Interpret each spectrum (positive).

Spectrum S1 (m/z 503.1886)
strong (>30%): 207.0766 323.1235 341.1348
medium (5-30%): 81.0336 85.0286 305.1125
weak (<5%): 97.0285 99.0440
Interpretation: C21H31N2O12+; most likely C21H30N2O12 as [M+H]+. No structure assigned. Retention time: 103 s.

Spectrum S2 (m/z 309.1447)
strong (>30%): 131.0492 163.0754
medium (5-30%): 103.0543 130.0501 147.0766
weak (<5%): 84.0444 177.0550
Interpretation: [M+H]+ of C15H20N2O5; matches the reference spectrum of COc1cc(C=CCNC(CCC(N)=O)C(=O)O)ccc1O. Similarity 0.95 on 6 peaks. Retention time: 104 s.

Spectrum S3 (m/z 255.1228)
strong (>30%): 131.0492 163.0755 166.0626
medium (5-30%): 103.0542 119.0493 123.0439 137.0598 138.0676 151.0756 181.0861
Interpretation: The ion is C13H19O5+. Retention time: 107 s.

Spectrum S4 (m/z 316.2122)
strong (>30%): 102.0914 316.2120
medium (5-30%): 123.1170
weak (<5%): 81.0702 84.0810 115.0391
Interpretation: C16H30NO5+; most likely C16H29NO5 as [M+H]+. No structure assigned. Retention time: 108 s.
Possible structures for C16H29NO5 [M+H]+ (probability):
  0.11 COC(=O)CCC(=O)OCCN1C(C)(C)CC(O)CC1(C)C
  0.03 CC1(C)CC(OC(=O)CCCC(=O)O)CC(C)(C)N1CCO (in silico)
  0.03 COC(=O)CCC(=O)OC1CC(C)(C)N(CCO)C(C)(C)C1 (in silico)
  0.83 not listed

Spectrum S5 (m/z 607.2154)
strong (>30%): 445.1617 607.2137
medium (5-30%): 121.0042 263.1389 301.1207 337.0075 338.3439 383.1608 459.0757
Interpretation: Not annotated. Retention time: 109 s.

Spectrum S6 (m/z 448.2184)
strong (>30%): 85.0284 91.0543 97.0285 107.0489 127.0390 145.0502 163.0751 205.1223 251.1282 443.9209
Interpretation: C20H34NO10+; most likely C20H30O10 as [M+NH4]+. No structure assigned. Retention time: 110 s.
Possible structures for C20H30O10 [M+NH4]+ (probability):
  0.13 OCC1OC(OCC2OC(OCCCc3ccccc3)C(O)C(O)C2O)C(O)C1O
  0.87 not listed

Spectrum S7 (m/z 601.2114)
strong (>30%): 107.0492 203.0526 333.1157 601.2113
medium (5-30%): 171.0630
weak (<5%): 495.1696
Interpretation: C25H38NaO15+; most likely C25H38O15 as [M+Na]+. No structure assigned. Retention time: 111 s.
Possible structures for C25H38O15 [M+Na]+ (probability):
  0.11 CCC(C)(OC1OC(CO)C(O)C(O)C1O)C(O)C(=O)OCc1ccc(OC2OC(CO)C(O)C(O)C2O)cc1 (in silico)
  0.03 CCC(C)(O)C(OC1OC(CO)C(O)C(O)C1O)C(=O)OCc1ccc(OC2OC(CO)C(O)C(O)C2O)cc1 (in silico)
  0.86 not listed

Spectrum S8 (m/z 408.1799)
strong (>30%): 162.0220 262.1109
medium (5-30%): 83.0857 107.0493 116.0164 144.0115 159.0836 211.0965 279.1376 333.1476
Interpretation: C16H30N3O7S+; most likely C16H29N3O7S as [M+H]+. No structure assigned. Retention time: 111 s.
Possible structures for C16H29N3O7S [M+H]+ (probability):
  0.30 CCCC(CCO)SCC(NC(=O)CCC(N)C(=O)O)C(=O)NCC(=O)O
  0.70 not listed

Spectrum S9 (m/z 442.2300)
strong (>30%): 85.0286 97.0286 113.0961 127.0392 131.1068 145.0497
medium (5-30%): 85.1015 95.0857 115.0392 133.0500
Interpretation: C18H36NO11+; most likely C18H32O11 as [M+NH4]+. No structure assigned. Retention time: 113 s.

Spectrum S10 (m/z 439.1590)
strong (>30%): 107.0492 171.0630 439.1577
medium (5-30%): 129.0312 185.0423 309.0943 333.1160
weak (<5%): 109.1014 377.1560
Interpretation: C19H28NaO10+; most likely C19H28O10 as [M+Na]+. No structure assigned. Retention time: 114 s.
Possible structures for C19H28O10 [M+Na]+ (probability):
  0.30 CCC(C)(O)C(O)C(=O)OCc1ccc(OC2OC(CO)C(O)C(O)C2O)cc1
  0.03 CCC(O)(C(=O)OCc1ccc(OC2OC(CO)C(O)C(O)C2O)cc1)C(C)O (in silico)
  0.67 not listed

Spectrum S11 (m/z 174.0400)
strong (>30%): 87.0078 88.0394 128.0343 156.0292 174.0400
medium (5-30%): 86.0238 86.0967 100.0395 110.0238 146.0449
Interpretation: The ion is C6H8NO5+. Retention time: 115 s.

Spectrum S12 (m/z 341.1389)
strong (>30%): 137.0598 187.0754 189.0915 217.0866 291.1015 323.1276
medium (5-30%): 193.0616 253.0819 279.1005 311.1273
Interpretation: The ion is C20H21O5+. Retention time: 116 s.

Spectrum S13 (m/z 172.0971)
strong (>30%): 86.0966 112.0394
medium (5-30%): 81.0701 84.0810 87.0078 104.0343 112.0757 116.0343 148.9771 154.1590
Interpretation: The ion is C8H14NO3+. Possibly formed in the source. Retention time: 116 s.

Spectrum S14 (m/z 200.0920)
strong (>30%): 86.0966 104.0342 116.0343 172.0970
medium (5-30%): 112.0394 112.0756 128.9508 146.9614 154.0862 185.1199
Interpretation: The ion is C9H14NO4+. Retention time: 117 s.

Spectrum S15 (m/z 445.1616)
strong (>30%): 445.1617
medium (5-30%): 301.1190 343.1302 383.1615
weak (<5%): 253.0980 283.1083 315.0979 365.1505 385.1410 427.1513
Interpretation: C17H30N2NaO8S+; most likely C17H30N2O8S as [M+Na]+. No structure assigned. Another ion of the same compound would help confirm this. Retention time: 117 s.

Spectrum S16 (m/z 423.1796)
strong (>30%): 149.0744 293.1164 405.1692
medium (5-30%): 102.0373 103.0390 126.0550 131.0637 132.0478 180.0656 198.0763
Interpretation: C17H31N2O8S+; most likely C17H30N2O8S as [M+H]+. No structure assigned. Retention time: 117 s.
Possible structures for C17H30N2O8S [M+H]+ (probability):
  0.11 CC(C)(CO)C(O)C(=O)NCCC(=O)NCCSC(=O)CC(O)CCC(=O)O
  0.05 CC(O)(CC(=O)O)CC(=O)SCCNC(=O)CCNC(=O)C(O)C(C)(C)CO (in silico)
  0.84 not listed

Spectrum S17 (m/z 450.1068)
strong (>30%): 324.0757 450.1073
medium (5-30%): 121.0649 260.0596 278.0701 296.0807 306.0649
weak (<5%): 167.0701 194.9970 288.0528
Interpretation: Not annotated. Retention time: 117 s.

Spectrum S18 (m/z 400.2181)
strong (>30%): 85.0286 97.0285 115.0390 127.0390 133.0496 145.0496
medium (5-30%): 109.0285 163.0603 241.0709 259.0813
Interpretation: C16H34NO10+; most likely C16H30O10 as [M+NH4]+. No structure assigned. Retention time: 118 s.
Possible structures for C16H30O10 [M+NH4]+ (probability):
  0.13 CC(C)CCOC1OC(COC2OCC(O)C(O)C2O)C(O)C(O)C1O
  0.07 CCCCCOC1OC(COC2OCC(O)C(O)C2O)C(O)C(O)C1O (in silico)
  0.80 not listed

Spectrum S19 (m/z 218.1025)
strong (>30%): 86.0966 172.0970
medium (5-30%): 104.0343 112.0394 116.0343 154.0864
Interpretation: C9H16NO5+; most likely C9H15NO5 as [M+H]+. No structure assigned. Retention time: 118 s.
Possible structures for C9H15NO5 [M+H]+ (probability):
  0.20 2-[(2-carboxyacetyl)amino]-4-methylpentanoic acid, CC(C)CC(NC(=O)CC(=O)O)C(=O)O (in silico)
  0.80 not listed

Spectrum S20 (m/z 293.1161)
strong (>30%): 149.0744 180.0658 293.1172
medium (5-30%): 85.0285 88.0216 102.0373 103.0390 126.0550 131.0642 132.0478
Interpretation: The ion is C11H21N2O5S+. Retention time: 118 s.

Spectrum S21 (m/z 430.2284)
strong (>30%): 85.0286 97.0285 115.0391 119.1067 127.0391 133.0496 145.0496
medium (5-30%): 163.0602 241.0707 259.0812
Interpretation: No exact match. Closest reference: 3-Hexenylvicianoside, CCC=CCCOC1OC(COC2OCC(O)C(O)C2O)C(O)C(O)C1O ([M+NH4]+ 412.2177), shifted by +18.0106 (+H2O). That gives C17H36NO11+. The formula is firmer than the structure. Retention time: 119 s.

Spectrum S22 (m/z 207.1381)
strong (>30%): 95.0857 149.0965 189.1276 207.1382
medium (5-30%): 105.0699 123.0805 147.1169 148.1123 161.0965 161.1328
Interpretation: The ion is C13H19O2+. Retention time: 121 s.

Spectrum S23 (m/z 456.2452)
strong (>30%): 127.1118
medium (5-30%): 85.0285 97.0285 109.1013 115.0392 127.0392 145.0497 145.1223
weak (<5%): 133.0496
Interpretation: C19H38NO11+; most likely C19H34O11 as [M+NH4]+. No structure assigned. Retention time: 124 s.

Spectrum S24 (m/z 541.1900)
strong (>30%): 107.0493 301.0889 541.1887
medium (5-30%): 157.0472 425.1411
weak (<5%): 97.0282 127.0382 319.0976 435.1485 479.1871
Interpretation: C23H34NaO13+; most likely C23H34O13 as [M+Na]+. No structure assigned. Retention time: 127 s.

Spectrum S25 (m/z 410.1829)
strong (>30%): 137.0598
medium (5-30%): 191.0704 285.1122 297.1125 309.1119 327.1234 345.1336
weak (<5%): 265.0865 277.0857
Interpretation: C20H28NO8+; most likely C20H24O8 as [M+NH4]+. No structure assigned. Retention time: 127 s.
Possible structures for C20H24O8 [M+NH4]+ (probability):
  0.09 Massoniresinol, COc1cc(CC2(O)COC(c3ccc(O)c(OC)c3)C2(O)CO)ccc1O
  0.06 COc1cc(C2Oc3c(OC)cc(C(O)C(O)CO)cc3C2CO)ccc1O
  0.85 not listed

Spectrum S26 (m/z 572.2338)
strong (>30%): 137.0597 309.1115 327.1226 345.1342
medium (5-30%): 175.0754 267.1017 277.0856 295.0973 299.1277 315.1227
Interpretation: C26H38NO13+; most likely C26H34O13 as [M+NH4]+. No structure assigned. Retention time: 127 s.
Possible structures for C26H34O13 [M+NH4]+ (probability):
  0.06 COc1cc(C2OCC(O)(Cc3ccc(OC4OC(CO)C(O)C(O)C4O)c(OC)c3)C2(O)CO)ccc1O
  0.04 COc1cc(CC2(O)COC(c3ccc(OC4OC(CO)C(O)C(O)C4O)c(OC)c3)C2(O)CO)ccc1O
  0.90 not listed

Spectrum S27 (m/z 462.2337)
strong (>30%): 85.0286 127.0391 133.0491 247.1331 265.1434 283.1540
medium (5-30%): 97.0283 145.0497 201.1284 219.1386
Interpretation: C21H36NO10+; most likely C21H32O10 as [M+NH4]+. No structure assigned. Retention time: 129 s.

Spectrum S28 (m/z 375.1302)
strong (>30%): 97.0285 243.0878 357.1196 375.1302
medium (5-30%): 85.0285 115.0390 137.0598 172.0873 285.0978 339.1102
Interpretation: C17H19N4O6+; most likely C17H18N4O6 as [M+H]+. No structure assigned. Retention time: 129 s.
Possible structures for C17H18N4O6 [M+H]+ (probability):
  0.30 Cc1cc2nc3c(=O)[nH]c(=O)nc-3n(CC(O)C(O)C(=O)CO)c2cc1C
  0.12 Cc1cc2nc3c(=O)[nH]c(=O)nc-3n(CC3OC(O)C(O)C3O)c2cc1C
  0.58 not listed

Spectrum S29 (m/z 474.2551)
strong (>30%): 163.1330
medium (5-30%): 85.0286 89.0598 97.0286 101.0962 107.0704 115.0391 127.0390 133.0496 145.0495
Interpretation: C19H40NO12+; most likely C19H36O12 as [M+NH4]+. No structure assigned. Retention time: 130 s.

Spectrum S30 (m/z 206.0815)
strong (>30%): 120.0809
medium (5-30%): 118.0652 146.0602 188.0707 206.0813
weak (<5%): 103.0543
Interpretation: The ion is C11H12NO3+. Possibly formed in the source. Retention time: 132 s.

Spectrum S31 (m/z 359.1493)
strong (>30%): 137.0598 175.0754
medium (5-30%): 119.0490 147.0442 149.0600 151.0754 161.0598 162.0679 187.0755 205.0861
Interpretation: The ion is C20H23O6+. Retention time: 134 s.

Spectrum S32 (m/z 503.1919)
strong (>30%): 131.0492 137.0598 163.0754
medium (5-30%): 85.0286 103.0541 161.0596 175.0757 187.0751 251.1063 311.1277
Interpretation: The ion is C26H31O10+. Retention time: 134 s.

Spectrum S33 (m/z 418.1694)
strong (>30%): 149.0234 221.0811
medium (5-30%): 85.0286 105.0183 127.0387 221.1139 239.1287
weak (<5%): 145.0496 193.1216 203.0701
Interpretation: C18H28NO10+; most likely C18H24O10 as [M+NH4]+. No structure assigned. Retention time: 135 s.

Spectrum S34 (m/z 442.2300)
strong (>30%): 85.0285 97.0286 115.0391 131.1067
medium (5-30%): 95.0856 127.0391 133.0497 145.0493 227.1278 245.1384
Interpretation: C18H36NO11+; most likely C18H32O11 as [M+NH4]+. No structure assigned. Likely class: Fatty Acyls. Retention time: 136 s.

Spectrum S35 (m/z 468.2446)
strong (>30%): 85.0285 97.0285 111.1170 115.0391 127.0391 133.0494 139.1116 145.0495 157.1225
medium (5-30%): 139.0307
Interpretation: C20H38NO11+; most likely C20H34O11 as [M+NH4]+. No structure assigned. Retention time: 136 s.

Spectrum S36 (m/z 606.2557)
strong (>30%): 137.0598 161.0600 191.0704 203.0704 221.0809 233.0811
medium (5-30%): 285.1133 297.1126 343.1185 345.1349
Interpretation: C30H40NO12+; most likely C30H36O12 as [M+NH4]+. No structure assigned. Retention time: 137 s.

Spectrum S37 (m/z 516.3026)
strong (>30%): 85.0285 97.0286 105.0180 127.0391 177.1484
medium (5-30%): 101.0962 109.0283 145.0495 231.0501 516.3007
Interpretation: C22H46NO12+; most likely C22H42O12 as [M+NH4]+. No structure assigned. Likely class: Fatty Acyls. Retention time: 137 s.

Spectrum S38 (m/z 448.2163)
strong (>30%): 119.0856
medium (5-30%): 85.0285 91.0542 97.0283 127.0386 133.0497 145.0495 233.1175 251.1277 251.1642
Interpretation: C20H34NO10+; most likely C20H30O10 as [M+NH4]+. No structure assigned. Likely class: Organooxygen compounds. Retention time: 141 s.

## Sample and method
Organism: Cucumis melo
Mass spectrometer: q-exactive
Study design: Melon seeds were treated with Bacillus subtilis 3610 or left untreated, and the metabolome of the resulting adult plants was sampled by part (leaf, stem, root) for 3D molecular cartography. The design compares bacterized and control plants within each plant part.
This injection: treatment: untreated seeds (control); time: 45 days plant; material: root
Study: Bacterized plants 2 - control and 3610
